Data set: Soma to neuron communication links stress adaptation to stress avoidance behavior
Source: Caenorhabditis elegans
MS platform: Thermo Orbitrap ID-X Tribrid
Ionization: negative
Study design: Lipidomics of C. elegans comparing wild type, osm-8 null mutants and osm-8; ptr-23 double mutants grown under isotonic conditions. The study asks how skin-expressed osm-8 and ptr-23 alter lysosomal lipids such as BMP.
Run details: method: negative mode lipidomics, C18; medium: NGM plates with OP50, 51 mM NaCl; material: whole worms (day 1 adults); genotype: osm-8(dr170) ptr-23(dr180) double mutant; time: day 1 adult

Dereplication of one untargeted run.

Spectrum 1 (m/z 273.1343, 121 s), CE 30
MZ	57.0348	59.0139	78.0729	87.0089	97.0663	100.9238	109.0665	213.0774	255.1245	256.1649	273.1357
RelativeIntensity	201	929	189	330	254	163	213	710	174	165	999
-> The ion is C13H21O6-.
Peak formulas, by exact mass: m/z 57.0348 C3H5O-; m/z 59.0139 C2H3O2-; m/z 87.0089 C3H3O3-; m/z 97.0663 C6H9O-; m/z 109.0665 C7H9O-; m/z 213.0774 C10H13O5- loss of C3H8O; m/z 255.1245 C13H19O5- loss of H2O; m/z 273.1357 precursor

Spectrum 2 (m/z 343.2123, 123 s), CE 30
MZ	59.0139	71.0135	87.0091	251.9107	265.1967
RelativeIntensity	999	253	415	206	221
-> The ion is C18H31O6-.
Peak formulas, by exact mass: m/z 59.0139 C2H3O2-; m/z 71.0135 C3H3O2-; m/z 87.0091 C3H3O3-

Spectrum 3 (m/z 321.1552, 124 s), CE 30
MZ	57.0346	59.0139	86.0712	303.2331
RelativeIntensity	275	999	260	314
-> The ion is C14H25O8-.
Peak formulas, by exact mass: m/z 57.0346 C3H5O-; m/z 59.0139 C2H3O2-

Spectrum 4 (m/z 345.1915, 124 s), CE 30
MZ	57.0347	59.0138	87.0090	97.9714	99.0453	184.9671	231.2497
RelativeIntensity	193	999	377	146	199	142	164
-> The ion is C17H29O7-.
Peak formulas, by exact mass: m/z 57.0347 C3H5O-; m/z 59.0138 C2H3O2-; m/z 87.0090 C3H3O3-; m/z 99.0453 C5H7O2-

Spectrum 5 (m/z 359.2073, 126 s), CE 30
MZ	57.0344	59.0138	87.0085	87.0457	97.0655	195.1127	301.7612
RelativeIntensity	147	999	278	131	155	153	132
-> The ion is C18H31O7-.
Peak formulas, by exact mass: m/z 57.0344 C3H5O-; m/z 59.0138 C2H3O2-; m/z 87.0085 C3H3O3-; m/z 87.0457 C4H7O2-; m/z 97.0655 C6H9O-

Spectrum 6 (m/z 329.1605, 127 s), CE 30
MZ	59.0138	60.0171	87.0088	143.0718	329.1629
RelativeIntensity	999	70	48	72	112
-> The ion is C16H25O7-. Another ion of the same compound would help confirm this.
Peak formulas, by exact mass: m/z 59.0138 C2H3O2-; m/z 87.0088 C3H3O3-; m/z 143.0718 C7H11O3-; m/z 329.1629 precursor

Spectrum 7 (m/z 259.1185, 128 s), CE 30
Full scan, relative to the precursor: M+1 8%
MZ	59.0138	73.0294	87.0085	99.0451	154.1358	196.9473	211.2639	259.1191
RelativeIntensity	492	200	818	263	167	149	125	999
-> The ion is C12H19O6-.
Peak formulas, by exact mass: m/z 59.0138 C2H3O2-; m/z 73.0294 C3H5O2-; m/z 87.0085 C3H3O3-; m/z 99.0451 C5H7O2-; m/z 259.1191 precursor

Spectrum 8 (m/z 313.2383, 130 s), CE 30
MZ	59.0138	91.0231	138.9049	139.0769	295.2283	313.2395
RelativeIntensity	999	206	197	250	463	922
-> The ion is C18H33O4-.
Peak formulas, by exact mass: m/z 59.0138 C2H3O2-; m/z 139.0769 C8H11O2-; m/z 295.2283 C18H31O3- loss of H2O; m/z 313.2395 precursor

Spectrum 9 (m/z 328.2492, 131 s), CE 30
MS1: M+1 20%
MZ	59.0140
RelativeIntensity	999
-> The ion is C18H34NO4-.
Peak formulas, by exact mass: m/z 59.0140 C2H3O2-

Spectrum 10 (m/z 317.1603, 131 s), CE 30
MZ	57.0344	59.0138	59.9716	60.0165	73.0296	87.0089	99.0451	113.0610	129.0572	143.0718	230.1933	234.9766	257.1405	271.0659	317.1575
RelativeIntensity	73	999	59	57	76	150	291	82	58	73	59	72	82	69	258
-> The ion is C15H25O7-.
Peak formulas, by exact mass: m/z 57.0344 C3H5O-; m/z 59.0138 C2H3O2-; m/z 73.0296 C3H5O2-; m/z 87.0089 C3H3O3-; m/z 99.0451 C5H7O2-; m/z 113.0610 C6H9O2-; m/z 143.0718 C7H11O3-; m/z 317.1575 precursor

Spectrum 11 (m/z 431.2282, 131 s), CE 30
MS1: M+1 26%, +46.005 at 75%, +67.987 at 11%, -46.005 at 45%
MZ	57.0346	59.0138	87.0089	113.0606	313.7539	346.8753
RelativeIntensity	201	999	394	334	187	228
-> The ion is C21H35O9-.
Peak formulas, by exact mass: m/z 57.0346 C3H5O-; m/z 59.0138 C2H3O2-; m/z 87.0089 C3H3O3-; m/z 113.0606 C6H9O2-

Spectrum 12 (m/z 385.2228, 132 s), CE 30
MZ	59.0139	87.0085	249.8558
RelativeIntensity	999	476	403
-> The ion is C20H33O7-.
Peak formulas, by exact mass: m/z 59.0139 C2H3O2-; m/z 87.0085 C3H3O3-

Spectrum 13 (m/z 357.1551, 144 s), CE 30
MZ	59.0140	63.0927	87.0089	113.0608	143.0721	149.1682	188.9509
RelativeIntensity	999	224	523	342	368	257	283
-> The ion is C17H25O8-.
Peak formulas, by exact mass: m/z 59.0140 C2H3O2-; m/z 87.0089 C3H3O3-; m/z 113.0608 C6H9O2-; m/z 143.0721 C7H11O3-

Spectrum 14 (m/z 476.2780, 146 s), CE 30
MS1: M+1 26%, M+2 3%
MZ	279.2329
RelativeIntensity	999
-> lysophosphatidylethanolamine; LPE 18:2; C23H44NO7P; [M-H]-. The chain is known only by its carbons and double bonds.
Peak formulas, by exact mass: m/z 279.2329 C18H31O2-

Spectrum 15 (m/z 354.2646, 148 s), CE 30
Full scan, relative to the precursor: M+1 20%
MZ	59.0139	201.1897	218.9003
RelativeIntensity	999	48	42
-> The ion is C20H36NO4-.
Peak formulas, by exact mass: m/z 59.0139 C2H3O2-

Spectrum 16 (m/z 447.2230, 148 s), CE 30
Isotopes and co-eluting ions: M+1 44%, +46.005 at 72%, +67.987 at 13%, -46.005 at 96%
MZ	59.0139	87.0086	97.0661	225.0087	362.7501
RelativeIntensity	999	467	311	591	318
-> The ion is C21H35O10-.
Peak formulas, by exact mass: m/z 59.0139 C2H3O2-; m/z 87.0086 C3H3O3-; m/z 97.0661 C6H9O-

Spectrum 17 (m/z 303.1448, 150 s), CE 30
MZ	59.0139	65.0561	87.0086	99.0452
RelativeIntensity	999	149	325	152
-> The ion is C14H23O7-.
Peak formulas, by exact mass: m/z 59.0139 C2H3O2-; m/z 87.0086 C3H3O3-; m/z 99.0452 C5H7O2-

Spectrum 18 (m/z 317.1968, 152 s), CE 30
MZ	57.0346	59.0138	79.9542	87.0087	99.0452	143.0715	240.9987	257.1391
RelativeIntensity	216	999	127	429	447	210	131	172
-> The ion is C16H29O6-.
Peak formulas, by exact mass: m/z 57.0346 C3H5O-; m/z 59.0138 C2H3O2-; m/z 87.0087 C3H3O3-; m/z 99.0452 C5H7O2-; m/z 143.0715 C7H11O3-; m/z 257.1391 C13H21O5- loss of C3H8O

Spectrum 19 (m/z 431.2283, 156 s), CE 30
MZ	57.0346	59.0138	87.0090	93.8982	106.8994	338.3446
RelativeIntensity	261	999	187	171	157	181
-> The ion is C21H35O9-.
Peak formulas, by exact mass: m/z 57.0346 C3H5O-; m/z 59.0138 C2H3O2-; m/z 87.0090 C3H3O3-

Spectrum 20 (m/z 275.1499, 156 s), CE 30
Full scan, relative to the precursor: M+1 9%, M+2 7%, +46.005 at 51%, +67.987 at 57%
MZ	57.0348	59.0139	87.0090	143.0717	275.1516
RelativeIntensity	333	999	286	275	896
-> The ion is C13H23O6-.
Peak formulas, by exact mass: m/z 57.0348 C3H5O-; m/z 59.0139 C2H3O2-; m/z 87.0090 C3H3O3-; m/z 143.0717 C7H11O3-; m/z 275.1516 precursor

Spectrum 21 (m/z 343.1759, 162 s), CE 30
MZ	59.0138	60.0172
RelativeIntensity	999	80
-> The ion is C17H27O7-.
Peak formulas, by exact mass: m/z 59.0138 C2H3O2-

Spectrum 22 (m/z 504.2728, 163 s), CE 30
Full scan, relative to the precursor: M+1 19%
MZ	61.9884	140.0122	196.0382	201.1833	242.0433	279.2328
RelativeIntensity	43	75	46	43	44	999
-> Ion C24H43NO8P-, likely [M-H]- of C24H44NO8P; structure open. Class: Glycerophospholipids.
Chance of each structure for C24H44NO8P [M-H]-: 14% CCCCCC=CCC=CCCCCCCCC(=O)OCC(COP(=O)(O)OCCN)OC=O (in silico); 86% not listed
Peak formulas, by exact mass: m/z 140.0122 C2H7NO4P-; m/z 196.0382 C5H11NO5P-; m/z 242.0433 C6H13NO7P-; m/z 279.2328 C18H31O2-
